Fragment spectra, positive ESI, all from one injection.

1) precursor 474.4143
strong (>30%): 241.1789 [C14H25O3+] 151.1475 [C11H19+]
medium (5-30%): 215.1633 [C12H23O3+] 169.1580 [C11H21O+] 109.1006 [C8H13+] 95.0850 [C7H11+] 73.0643 [C4H9O+]
weak (<5%): 438.3235 197.1525 179.1422 161.1319 121.1007 111.1161 [C8H15+] 97.1007 89.0595 83.0853 81.0693 69.0695
Result: Ion C27H56NO5+; neutral C27H52O5, RDBE 2; structure open. tR 11.4 min.

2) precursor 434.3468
strong (>30%): 157.0854 [C8H13O3+] 113.0592 [C6H9O2+]
medium (5-30%): 151.0960 [C6H15O4+] 89.0592
weak (<5%): 305.2677 245.1376 133.0855 107.0693 95.0488 87.0433 85.1008 85.0643 71.0850
Result: Level 4: C23H48NO6+. tR 10.6 min.

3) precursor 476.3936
strong (>30%): 199.1322 [C11H19O3+] 127.1113 [C8H15O+] 109.1007 [C8H13+]
medium (5-30%): 173.1167 [C9H17O3+] 155.1062 [C9H15O2+]
weak (<5%): 181.1216 151.0957 137.0956 133.0857 111.1161 95.0852 89.0591 89.0228 [C3H5O3+] 87.0435 85.1006 71.0851
Result: Composition C26H54NO6+; not identified further. tR 10.9 min.

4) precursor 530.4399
strong (>30%): 270.2056 [C15H28NO3+] 226.1795 [C13H24NO2+]
medium (5-30%): 227.1825 180.1742 [C12H22N+]
weak (<5%): 359.2417 [C19H35O6+ (C11H25N lost)] 315.2153 271.2117 271.1846 255.1945 253.1789 252.1952 227.1635 208.1688 [C13H22NO+] 198.1847 [C12H24NO+] 181.1581 173.1317 163.1477
Result: Composition C30H60NO6+; not identified further. tR 11.0 min.

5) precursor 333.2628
strong (>30%): 151.0959 [C6H15O4+ (C12H22O lost)] 89.0591 73.0279 [C3H5O2+]
medium (5-30%): 133.0853 107.0698 [C4H11O3+] 85.1006 [C6H13+] 71.0851 [C5H11+] 57.0695 [C4H9+]
weak (<5%): 301.2216 287.1349 273.2256 255.2133 240.2717 231.2143 179.0923 130.0855 119.0850 117.0542 99.1164 97.1008 91.0539 83.0849
Result: Composition C18H37O5+; not identified further. Likely class: Organooxygen compounds. tR 10.4 min.
Candidates, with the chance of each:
  2-[2-[2-[2-[(E)-dec-1-enoxy]ethoxy]ethoxy]ethoxy]ethanol, CCCCCCCCC=COCCOCCOCCOCCO as [M+H]+ (17%)
  3,6,9,12,15-Pentaoxatricosan-1-ol, CCCCCCCCOCCOCCOCCOCCOCCO as [M+H-H2O]+ (13%)
  none of these (70%)

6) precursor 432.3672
strong (>30%): 199.1322 [C11H19O3+] 127.1113 [C8H15O+] 109.1007 [C8H13+]
medium (5-30%): 173.1167 [C9H17O3+] 155.1061 [C9H15O2+]
weak (<5%): 396.2808 181.1210 137.0952 111.1164 107.0700 89.0591 89.0228 87.0440 85.1010
Result: C24H50NO5+ fits the precursor and fragments; [M+NH4]+ of C24H46O5. Structure not assigned. tR 11.0 min.

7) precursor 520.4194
strong (>30%): 199.1322 [C11H19O3+] 127.1113 [C8H15O+] 109.1007 [C8H13+]
medium (5-30%): 173.1166 [C9H17O3+] 155.1062 [C9H15O2+]
weak (<5%): 199.0992 181.1221 137.0957 133.0850 111.1164 89.0592 89.0228 87.0435 85.1006 71.0851
Result: Likely formula C28H54O7 ([M+NH4]+, ion C28H58NO7+). tR 10.9 min.

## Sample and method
Source given for the study: environmental samples
Acquired on: Q Exactive
Sample: material: deep seawater dissolved organic matter; setting: GOSHIP cruise, Pacific, deep water (>500 m)
Title: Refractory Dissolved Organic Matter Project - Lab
Keywords: dissolved organic matter
